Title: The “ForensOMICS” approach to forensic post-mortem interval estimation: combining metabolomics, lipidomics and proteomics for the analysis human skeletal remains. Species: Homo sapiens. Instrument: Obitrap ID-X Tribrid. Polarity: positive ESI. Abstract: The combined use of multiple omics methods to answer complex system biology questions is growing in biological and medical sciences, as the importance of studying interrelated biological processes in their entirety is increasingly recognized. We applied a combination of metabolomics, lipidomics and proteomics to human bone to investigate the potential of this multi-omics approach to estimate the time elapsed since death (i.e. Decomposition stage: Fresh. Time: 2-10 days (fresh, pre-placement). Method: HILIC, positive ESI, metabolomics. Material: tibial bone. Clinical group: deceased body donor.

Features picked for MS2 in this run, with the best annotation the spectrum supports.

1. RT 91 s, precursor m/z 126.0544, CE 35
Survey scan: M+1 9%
mz[52.0043] = 1, mz[53.0383] = 9 "C4H5+", mz[54.0335] = 4 "C3H4N+", mz[55.0175] = 1 "C3H3O+", mz[55.0539] = 2 "C4H7+", mz[56.0491] = 5 "C3H6N+", mz[57.0331] = 2 "C3H5O+", mz[62.0533] = 1, mz[68.9968] = 2 "C3HO2+", mz[70.0647] = 3 "C4H8N+", mz[71.0123] = 8 "C3H3O2+", mz[80.0490] = 4 "C5H6N+", mz[81.0331] = 7 "C5H5O+", mz[84.9593] = 1, mz[98.0596] = 2 "C5H8NO+", mz[108.0438] = 4 "C6H6NO+", mz[109.0280] = 2 "C6H5O2+", mz[126.0543] = 100 "C6H8NO2+ (precursor)"
-> Ion formula C6H8NO2+; adduct and structure open. (p = 1.00)

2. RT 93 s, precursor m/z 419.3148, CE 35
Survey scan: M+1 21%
mz[71.0850] = 46 "C5H11+", mz[77.0911] = 14, mz[85.1007] = 16 "C6H13+", mz[149.0226] = 100 "C8H5O3+", mz[163.9275] = 14
-> Ion formula C26H43O4+; adduct and structure open. Likely class: Benzene and substituted derivatives. (p = 1.00).
Candidates for C26H42O4 [M+H]+, with the chance of each: 0.30 Diisononyl phthalate, CC(C)CCCCCCOC(=O)c1ccccc1C(=O)OCCCCCCC(C)C; 0.04 Maxacalcitol, C=C1C(=CC=C2CCCC3(C)C2CCC3C(C)OCCC(C)(C)O)CC(O)CC1O; 0.66 not listed

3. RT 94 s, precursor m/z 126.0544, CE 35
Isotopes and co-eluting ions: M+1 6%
mz[51.0613] = 1, mz[53.0383] = 10 "C4H5+", mz[54.0335] = 3 "C3H4N+", mz[55.0175] = 1 "C3H3O+", mz[55.0539] = 3 "C4H7+", mz[56.0491] = 8 "C3H6N+", mz[56.9645] = 1, mz[57.0331] = 4 "C3H5O+", mz[68.9967] = 1 "C3HO2+", mz[70.0647] = 3 "C4H8N+", mz[71.0123] = 9 "C3H3O2+", mz[80.0490] = 6 "C5H6N+", mz[81.0330] = 6 "C5H5O+", mz[96.0440] = 1 "C5H6NO+", mz[98.0596] = 3 "C5H8NO+", mz[108.0438] = 4 "C6H6NO+", mz[109.0278] = 3 "C6H5O2+", mz[126.0543] = 100 "C6H8NO2+ (precursor)"
-> Likely formula C6H7NO2 ([M+H]+, ion C6H8NO2+). (p = 0.99).
Candidates for C6H7NO2 [M+H]+, with the chance of each: 0.06 2-methyl-4H-1,4-oxazepin-5-one, CC1=CNC(=O)C=CO1; 0.04 Cc1occc(=O)c1N (in silico); 0.03 Cc1c(N)occc1=O (in silico); 0.87 not listed

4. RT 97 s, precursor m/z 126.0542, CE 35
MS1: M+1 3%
mz[53.0383] = 9 "C4H5+", mz[54.0335] = 4 "C3H4N+", mz[55.0175] = 2 "C3H3O+", mz[55.0540] = 2 "C4H7+", mz[56.0491] = 5 "C3H6N+", mz[57.0331] = 2 "C3H5O+", mz[66.0229] = 1, mz[68.9967] = 2 "C3HO2+", mz[70.0647] = 4 "C4H8N+", mz[70.0665] = 1, mz[71.0124] = 8 "C3H3O2+", mz[80.0490] = 3 "C5H6N+", mz[81.0330] = 6 "C5H5O+", mz[84.9593] = 1, mz[98.0595] = 2 "C5H8NO+", mz[108.0438] = 5 "C6H6NO+", mz[109.0278] = 3 "C6H5O2+", mz[126.0543] = 100 "C6H8NO2+ (precursor)"
-> Likely formula C6H7NO2 ([M+H]+, ion C6H8NO2+). (p = 0.99).
Candidates for C6H7NO2 [M+H]+, with the chance of each: 0.06 2-methyl-4H-1,4-oxazepin-5-one, CC1=CNC(=O)C=CO1; 0.04 Cc1occc(=O)c1N (in silico); 0.03 Cc1c(N)occc1=O (in silico); 0.87 not listed

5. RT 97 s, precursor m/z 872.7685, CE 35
mz[95.0849] = 28 "C7H11+", mz[97.0009] = 12, mz[104.9824] = 12, mz[107.0849] = 13 "C8H11+", mz[117.8865] = 14, mz[139.1842] = 19, mz[223.9286] = 19, mz[260.8129] = 20, mz[304.2234] = 25, mz[346.1556] = 24, mz[348.8290] = 22, mz[371.2049] = 26, mz[573.4842] = 100 "C37H65O4+", mz[575.5009] = 98 "C37H67O4+", mz[601.5164] = 31 "C39H69O4+", mz[635.7269] = 24, mz[767.7444] = 23 "C49H99O5+", mz[817.4254] = 22
-> Lipid: TG 52:4 (C55H98O6, [M+NH4]+). Sum composition; the individual chains are not resolved.

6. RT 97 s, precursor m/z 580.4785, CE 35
mz[85.1007] = 41 "C6H13+", mz[87.0435] = 16 "C4H7O2+", mz[89.0592] = 100, mz[101.0592] = 19 "C5H9O2+", mz[103.0749] = 15 "C5H11O2+", mz[131.1058] = 15 "C7H15O2+", mz[133.0853] = 56, mz[177.1115] = 22, mz[185.1043] = 16, mz[207.7949] = 16, mz[271.2624] = 21 "C17H35O2+", mz[274.7968] = 13, mz[274.8157] = 15, mz[282.7856] = 19, mz[320.3604] = 16, mz[329.3033] = 21 "C20H41O3+", mz[430.0486] = 15, mz[580.4758] = 28 "C31H66NO8+ (precursor)"
-> Ion formula C31H66NO8+; adduct and structure open. (p = 0.91)

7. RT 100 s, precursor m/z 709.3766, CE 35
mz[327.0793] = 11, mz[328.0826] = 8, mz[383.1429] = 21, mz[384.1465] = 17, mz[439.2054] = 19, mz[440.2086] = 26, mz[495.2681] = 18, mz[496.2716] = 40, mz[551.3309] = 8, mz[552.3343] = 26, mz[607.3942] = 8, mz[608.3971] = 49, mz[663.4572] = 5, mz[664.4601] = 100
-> Unassigned.

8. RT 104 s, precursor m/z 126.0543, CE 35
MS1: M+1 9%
mz[53.0382] = 7 "C4H5+", mz[54.0335] = 4 "C3H4N+", mz[55.0174] = 2 "C3H3O+", mz[55.0539] = 2 "C4H7+", mz[56.0491] = 5 "C3H6N+", mz[57.0331] = 2 "C3H5O+", mz[58.0647] = 1, mz[68.9967] = 2 "C3HO2+", mz[70.0647] = 3 "C4H8N+", mz[71.0123] = 6 "C3H3O2+", mz[80.0490] = 5 "C5H6N+", mz[81.0330] = 7 "C5H5O+", mz[98.0595] = 2 "C5H8NO+", mz[99.1213] = 1, mz[108.0437] = 4 "C6H6NO+", mz[109.0279] = 3 "C6H5O2+", mz[110.9025] = 1, mz[126.0543] = 100 "C6H8NO2+ (precursor)"
-> Ion formula C6H8NO2+; adduct and structure open. (p = 1.00)

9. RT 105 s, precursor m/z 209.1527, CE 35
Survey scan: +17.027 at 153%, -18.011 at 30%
mz[55.0540] = 40 "C4H7+", mz[57.0695] = 42 "C4H9+", mz[67.0538] = 100 "C5H7+", mz[79.0538] = 55 "C6H7+", mz[81.0696] = 71 "C6H9+", mz[91.0538] = 58 "C7H7+", mz[93.8653] = 35, mz[95.0850] = 87 "C7H11+", mz[105.0693] = 30 "C8H9+", mz[195.2301] = 30, mz[209.1526] = 64 "C13H21O2+ (precursor)"
-> Ion formula C13H21O2+; adduct and structure open. (p = 1.00)

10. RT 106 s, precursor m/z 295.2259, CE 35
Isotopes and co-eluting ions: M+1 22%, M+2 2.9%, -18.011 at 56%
mz[67.0537] = 45 "C5H7+", mz[69.0694] = 32 "C5H9+", mz[71.0850] = 21 "C5H11+", mz[79.0537] = 29 "C6H7+", mz[81.0329] = 41 "C5H5O+", mz[81.0693] = 40 "C6H9+", mz[91.0536] = 17 "C7H7+", mz[93.0692] = 39 "C7H9+", mz[95.0485] = 31 "C6H7O+", mz[95.0848] = 24 "C7H11+", mz[105.0691] = 21 "C8H9+", mz[107.0848] = 27 "C8H11+", mz[133.1003] = 18 "C10H13+", mz[147.1158] = 18 "C11H15+", mz[151.1109] = 44 "C10H15O+", mz[161.1316] = 19 "C12H17+", mz[179.1420] = 28 "C12H19O+", mz[277.2148] = 100 "C18H29O2+"
-> Ion formula C18H31O3+; adduct and structure open. Likely class: Fatty Acyls. (p = 1.00)

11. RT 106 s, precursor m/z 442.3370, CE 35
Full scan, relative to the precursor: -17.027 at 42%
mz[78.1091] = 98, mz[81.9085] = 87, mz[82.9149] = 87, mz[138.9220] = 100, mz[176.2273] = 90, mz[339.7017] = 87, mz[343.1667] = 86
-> No confident match or formula.

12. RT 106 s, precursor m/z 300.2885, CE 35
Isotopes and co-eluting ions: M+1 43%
mz[57.0696] = 16 "C4H9+", mz[62.0598] = 100 "C2H8NO+", mz[71.0852] = 7 "C5H11+", mz[81.0693] = 4 "C6H9+", mz[85.1007] = 8 "C6H13+", mz[89.0594] = 17, mz[95.0486] = 6, mz[123.9370] = 5, mz[133.0855] = 14, mz[149.0959] = 9, mz[183.0610] = 5, mz[282.2789] = 6, mz[283.2622] = 27 "C18H35O2+", mz[300.2891] = 23 "C18H38NO2+ (precursor)"
-> [M+H]+, C18H37NO2, CCCCCCCCCCCCCCCC(=O)NCCO, Palmitoylethanolamide [level 2] In shorthand, NAE 16:0. Chain, branch and double-bond positions are not determined. Belongs to Carboximidic acids and derivatives.

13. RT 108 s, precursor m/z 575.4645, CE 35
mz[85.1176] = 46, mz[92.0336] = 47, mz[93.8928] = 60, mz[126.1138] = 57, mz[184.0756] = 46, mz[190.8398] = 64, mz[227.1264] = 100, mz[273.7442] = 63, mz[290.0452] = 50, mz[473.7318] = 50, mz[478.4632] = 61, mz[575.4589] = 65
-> No annotation.

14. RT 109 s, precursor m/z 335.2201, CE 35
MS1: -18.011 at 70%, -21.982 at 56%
mz[67.0539] = 10 "C5H7+", mz[69.0695] = 14 "C5H9+", mz[71.0851] = 17 "C5H11+", mz[79.0538] = 12 "C6H7+", mz[81.0695] = 12 "C6H9+", mz[89.0591] = 22, mz[105.0694] = 10 "C8H9+", mz[107.0850] = 11 "C8H11+", mz[131.0849] = 10 "C10H11+", mz[133.1005] = 8 "C10H13+", mz[145.0645] = 9 "C10H9O+", mz[147.0797] = 9 "C10H11O+", mz[195.1215] = 8, mz[212.8635] = 7, mz[271.2050] = 8 "C19H27O+", mz[299.1991] = 24 "C20H27O2+", mz[317.2096] = 10 "C20H29O3+", mz[335.2183] = 100 "C20H31O4+ (precursor)"
-> Ion formula C20H31O4+; adduct and structure open. (p = 1.00)

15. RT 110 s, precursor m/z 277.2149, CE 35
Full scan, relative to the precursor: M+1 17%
mz[67.0538] = 66 "C5H7+", mz[69.0695] = 28 "C5H9+", mz[79.0538] = 80 "C6H7+", mz[81.0694] = 70 "C6H9+", mz[91.0537] = 48 "C7H7+", mz[93.0694] = 90 "C7H9+", mz[95.0849] = 41 "C7H11+", mz[105.0694] = 41 "C8H9+", mz[107.0849] = 62 "C8H11+", mz[109.1006] = 25 "C8H13+", mz[119.0849] = 31 "C9H11+", mz[121.1006] = 35 "C9H13+", mz[131.0850] = 26 "C10H11+", mz[133.1007] = 31 "C10H13+", mz[135.1162] = 34 "C10H15+", mz[147.1160] = 39 "C11H15+", mz[157.0487] = 53, mz[277.2151] = 100 "C18H29O2+ (precursor)"
-> Ion formula C18H29O2+; adduct and structure open. (p = 1.00)

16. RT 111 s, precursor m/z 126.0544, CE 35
mz[51.0821] = 1, mz[52.9543] = 1, mz[53.0383] = 8 "C4H5+", mz[53.0396] = 2, mz[54.0335] = 5 "C3H4N+", mz[55.0176] = 2 "C3H3O+", mz[55.0539] = 4 "C4H7+", mz[56.0492] = 6 "C3H6N+", mz[57.0332] = 3 "C3H5O+", mz[58.0649] = 1, mz[70.0647] = 4 "C4H8N+", mz[71.0124] = 7 "C3H3O2+", mz[80.0490] = 5 "C5H6N+", mz[81.0330] = 6 "C5H5O+", mz[98.0596] = 2 "C5H8NO+", mz[108.0438] = 4 "C6H6NO+", mz[109.0278] = 3 "C6H5O2+", mz[126.0543] = 100 "C6H8NO2+ (precursor)"
-> Likely formula C6H7NO2 ([M+H]+, ion C6H8NO2+). (p = 0.99).
Candidates for C6H7NO2 [M+H]+, with the chance of each: 0.06 2-methyl-4H-1,4-oxazepin-5-one, CC1=CNC(=O)C=CO1; 0.04 Cc1occc(=O)c1N (in silico); 0.03 Cc1c(N)occc1=O (in silico); 0.87 not listed

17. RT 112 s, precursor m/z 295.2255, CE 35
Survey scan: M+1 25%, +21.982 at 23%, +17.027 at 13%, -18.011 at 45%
mz[67.0539] = 67 "C5H7+", mz[69.0695] = 38 "C5H9+", mz[71.0851] = 24 "C5H11+", mz[79.0538] = 34 "C6H7+", mz[81.0694] = 83 "C6H9+", mz[83.0851] = 30 "C6H11+", mz[91.0537] = 33 "C7H7+", mz[93.0694] = 51 "C7H9+", mz[95.0850] = 50 "C7H11+", mz[105.0694] = 32 "C8H9+", mz[107.0850] = 46 "C8H11+", mz[109.0643] = 49 "C7H9O+", mz[109.1006] = 24 "C8H13+", mz[121.1005] = 25 "C9H13+", mz[133.1006] = 30 "C10H13+", mz[151.1112] = 29 "C10H15O+", mz[277.2153] = 100 "C18H29O2+", mz[295.2261] = 29 "C18H31O3+ (precursor)"
-> Ion formula C18H31O3+; adduct and structure open. Likely class: Fatty Acyls. (p = 1.00)

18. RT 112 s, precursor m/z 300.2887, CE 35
mz[57.0695] = 34 "C4H9+", mz[62.0597] = 100 "C2H8NO+", mz[64.0468] = 18, mz[66.0344] = 21 "C4H4N+", mz[66.0509] = 17, mz[89.0593] = 27, mz[237.2190] = 23, mz[254.2464] = 23 "C16H32NO+"
-> Level 3: NAE 16:0 | C18H37NO2 | [M+H]+. The spectrum gives chain length, not branching or attachment site.

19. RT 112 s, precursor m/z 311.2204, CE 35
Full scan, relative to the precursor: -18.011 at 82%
mz[67.0539] = 51 "C5H7+", mz[71.0852] = 43 "C5H11+", mz[79.0539] = 33 "C6H7+", mz[81.0694] = 63 "C6H9+", mz[83.0850] = 33 "C6H11+", mz[93.0693] = 58 "C7H9+", mz[95.0486] = 48 "C6H7O+", mz[95.0849] = 59 "C7H11+", mz[105.0695] = 38 "C8H9+", mz[107.0851] = 47 "C8H11+", mz[109.1005] = 44 "C8H13+", mz[123.0796] = 38 "C8H11O+", mz[125.0954] = 35 "C8H13O+", mz[135.1165] = 31 "C10H15+", mz[209.1160] = 48 "C12H17O3+", mz[237.1108] = 38, mz[275.1992] = 66 "C18H27O2+", mz[293.2100] = 100 "C18H29O3+"
-> Ion formula C18H31O4+; adduct and structure open. (p = 1.00)

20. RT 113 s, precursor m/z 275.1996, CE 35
mz[57.0695] = 46 "C4H9+", mz[62.0510] = 27, mz[62.0819] = 29, mz[67.0282] = 32, mz[67.0538] = 39 "C5H7+", mz[76.9471] = 23, mz[81.0694] = 47 "C6H9+", mz[89.0592] = 50, mz[91.0538] = 25 "C7H7+", mz[117.0692] = 32 "C9H9+", mz[119.0849] = 35 "C9H11+", mz[129.0686] = 24 "C10H9+", mz[142.9307] = 26, mz[163.0737] = 23 "C10H11O2+", mz[201.2529] = 24, mz[215.1786] = 43 "C16H23+", mz[275.1992] = 100 "C18H27O2+ (precursor)"
-> Ion formula C18H27O2+; adduct and structure open. (p = 0.95)

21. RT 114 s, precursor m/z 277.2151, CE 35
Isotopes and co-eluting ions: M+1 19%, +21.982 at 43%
mz[57.0696] = 36 "C4H9+", mz[67.0538] = 53 "C5H7+", mz[69.0696] = 30 "C5H9+", mz[79.0537] = 45 "C6H7+", mz[81.0695] = 85 "C6H9+", mz[93.0694] = 97 "C7H9+", mz[95.0488] = 33 "C6H7O+", mz[95.0850] = 53 "C7H11+", mz[105.0693] = 28 "C8H9+", mz[107.0847] = 44 "C8H11+", mz[109.1006] = 25 "C8H13+", mz[119.0851] = 47 "C9H11+", mz[121.1007] = 32 "C9H13+", mz[135.1163] = 44 "C10H15+", mz[147.1162] = 35 "C11H15+", mz[149.1319] = 35 "C11H17+", mz[157.0489] = 66, mz[277.2153] = 100 "C18H29O2+ (precursor)"
-> Ion formula C18H29O2+; adduct and structure open. (p = 1.00)

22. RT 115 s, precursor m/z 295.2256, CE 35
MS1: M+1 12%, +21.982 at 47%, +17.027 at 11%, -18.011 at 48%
mz[57.0696] = 37 "C4H9+", mz[67.0538] = 57 "C5H7+", mz[69.0695] = 44 "C5H9+", mz[79.0538] = 31 "C6H7+", mz[81.0694] = 82 "C6H9+", mz[83.0850] = 46 "C6H11+", mz[91.0537] = 25 "C7H7+", mz[93.0694] = 47 "C7H9+", mz[95.0849] = 39 "C7H11+", mz[97.1006] = 23 "C7H13+", mz[105.0693] = 29 "C8H9+", mz[107.0850] = 26 "C8H11+", mz[109.0642] = 76 "C7H9O+", mz[119.0850] = 38 "C9H11+", mz[137.0590] = 39 "C8H9O2+", mz[167.1422] = 30 "C11H19O+", mz[277.2151] = 100 "C18H29O2+", mz[295.2257] = 38 "C18H31O3+ (precursor)"
-> Ion formula C18H31O3+; adduct and structure open. (p = 1.00)

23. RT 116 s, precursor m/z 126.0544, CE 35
mz[53.0383] = 10 "C4H5+", mz[53.0397] = 1, mz[54.0335] = 4 "C3H4N+", mz[55.0175] = 1 "C3H3O+", mz[55.0540] = 2 "C4H7+", mz[56.0491] = 5 "C3H6N+", mz[57.0332] = 2 "C3H5O+", mz[68.9968] = 2 "C3HO2+", mz[70.0647] = 3 "C4H8N+", mz[71.0124] = 7 "C3H3O2+", mz[78.0667] = 1, mz[80.0490] = 4 "C5H6N+", mz[81.0330] = 6 "C5H5O+", mz[98.0597] = 2 "C5H8NO+", mz[105.0950] = 1, mz[108.0437] = 4 "C6H6NO+", mz[109.0277] = 2 "C6H5O2+", mz[126.0543] = 100 "C6H8NO2+ (precursor)"
-> Likely formula C6H7NO2 ([M+H]+, ion C6H8NO2+). (p = 0.99).
Candidates for C6H7NO2 [M+H]+, with the chance of each: 0.06 2-methyl-4H-1,4-oxazepin-5-one, CC1=CNC(=O)C=CO1; 0.04 Cc1occc(=O)c1N (in silico); 0.03 Cc1c(N)occc1=O (in silico); 0.87 not listed

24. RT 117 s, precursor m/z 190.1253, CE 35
mz[57.0695] = 35 "C4H9+", mz[59.9899] = 9 "CH2NS+", mz[78.0004] = 38 "CH4NOS+", mz[79.0053] = 4, mz[86.0957] = 5 "C5H12N+", mz[120.8439] = 4, mz[134.0626] = 41 "C5H12NOS+", mz[190.1251] = 100 "C9H20NOS+ (precursor)"
-> Likely formula C9H19NOS ([M+H]+, ion C9H20NOS+). (p = 0.85)

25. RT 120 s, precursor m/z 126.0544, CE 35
mz[53.0383] = 9 "C4H5+", mz[54.0335] = 4 "C3H4N+", mz[55.0174] = 2 "C3H3O+", mz[55.0539] = 3 "C4H7+", mz[56.0491] = 7 "C3H6N+", mz[57.0332] = 2 "C3H5O+", mz[65.0382] = 1 "C5H5+", mz[68.9967] = 2 "C3HO2+", mz[70.0647] = 4 "C4H8N+", mz[71.0124] = 4 "C3H3O2+", mz[80.0490] = 5 "C5H6N+", mz[81.0330] = 5 "C5H5O+", mz[84.0982] = 1, mz[98.0595] = 2 "C5H8NO+", mz[108.0438] = 4 "C6H6NO+", mz[109.0278] = 4 "C6H5O2+", mz[126.0543] = 100 "C6H8NO2+ (precursor)"
-> Likely formula C6H7NO2 ([M+H]+, ion C6H8NO2+). (p = 0.99).
Candidates for C6H7NO2 [M+H]+, with the chance of each: 0.06 2-methyl-4H-1,4-oxazepin-5-one, CC1=CNC(=O)C=CO1; 0.04 Cc1occc(=O)c1N (in silico); 0.03 Cc1c(N)occc1=O (in silico); 0.87 not listed

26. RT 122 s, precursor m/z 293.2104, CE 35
mz[57.9175] = 26, mz[67.0538] = 51 "C5H7+", mz[71.0851] = 40 "C5H11+", mz[79.0538] = 50 "C6H7+", mz[81.0335] = 28 "C5H5O+", mz[81.0694] = 43 "C6H9+", mz[83.1056] = 31, mz[91.0535] = 40 "C7H7+", mz[93.0693] = 45 "C7H9+", mz[95.0487] = 43 "C6H7O+", mz[95.0851] = 63 "C7H11+", mz[105.0692] = 39 "C8H9+", mz[119.0849] = 48 "C9H11+", mz[123.0796] = 39 "C8H11O+", mz[135.1164] = 32 "C10H15+", mz[151.1114] = 37 "C10H15O+", mz[275.1995] = 100 "C18H27O2+", mz[293.2097] = 97 "C18H29O3+ (precursor)"
-> Ion formula C18H29O3+; adduct and structure open. (p = 1.00)

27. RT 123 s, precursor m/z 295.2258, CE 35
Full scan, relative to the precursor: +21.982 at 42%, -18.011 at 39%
mz[59.0487] = 32 "C3H7O+", mz[64.8903] = 36, mz[67.0538] = 69 "C5H7+", mz[67.9124] = 31, mz[69.0694] = 49 "C5H9+", mz[81.0694] = 87 "C6H9+", mz[95.0850] = 57 "C7H11+", mz[133.1004] = 31 "C10H13+", mz[147.1163] = 38 "C11H15+", mz[177.8587] = 34, mz[243.1581] = 32, mz[255.9045] = 36, mz[277.2147] = 100 "C18H29O2+"
-> Ion formula C18H31O3+; adduct and structure open. (p = 0.98)

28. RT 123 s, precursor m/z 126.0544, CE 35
mz[50.9427] = 1, mz[53.0382] = 8 "C4H5+", mz[54.0335] = 3 "C3H4N+", mz[55.0176] = 2 "C3H3O+", mz[55.0539] = 2 "C4H7+", mz[56.0491] = 6 "C3H6N+", mz[57.0332] = 1 "C3H5O+", mz[58.0648] = 1, mz[68.9968] = 2 "C3HO2+", mz[70.0647] = 3 "C4H8N+", mz[71.0123] = 5 "C3H3O2+", mz[80.0491] = 5 "C5H6N+", mz[81.0331] = 6 "C5H5O+", mz[98.0595] = 2 "C5H8NO+", mz[108.0439] = 3 "C6H6NO+", mz[109.0281] = 2 "C6H5O2+", mz[126.0543] = 100 "C6H8NO2+ (precursor)"
-> Likely formula C6H7NO2 ([M+H]+, ion C6H8NO2+). (p = 0.99).
Candidates for C6H7NO2 [M+H]+, with the chance of each: 0.06 2-methyl-4H-1,4-oxazepin-5-one, CC1=CNC(=O)C=CO1; 0.04 Cc1occc(=O)c1N (in silico); 0.03 Cc1c(N)occc1=O (in silico); 0.87 not listed

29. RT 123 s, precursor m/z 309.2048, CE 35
mz[59.0488] = 98 "C3H7O+", mz[71.0853] = 36 "C5H11+", mz[79.0537] = 49 "C6H7+", mz[81.0693] = 100 "C6H9+", mz[91.0537] = 49 "C7H7+", mz[93.9681] = 31, mz[95.0850] = 44 "C7H11+", mz[105.9962] = 29, mz[109.0641] = 71 "C7H9O+", mz[273.1821] = 57, mz[291.1945] = 91 "C18H27O3+", mz[309.2050] = 76 "C18H29O4+ (precursor)"
-> Ion formula C18H29O4+; adduct and structure open. (p = 1.00)
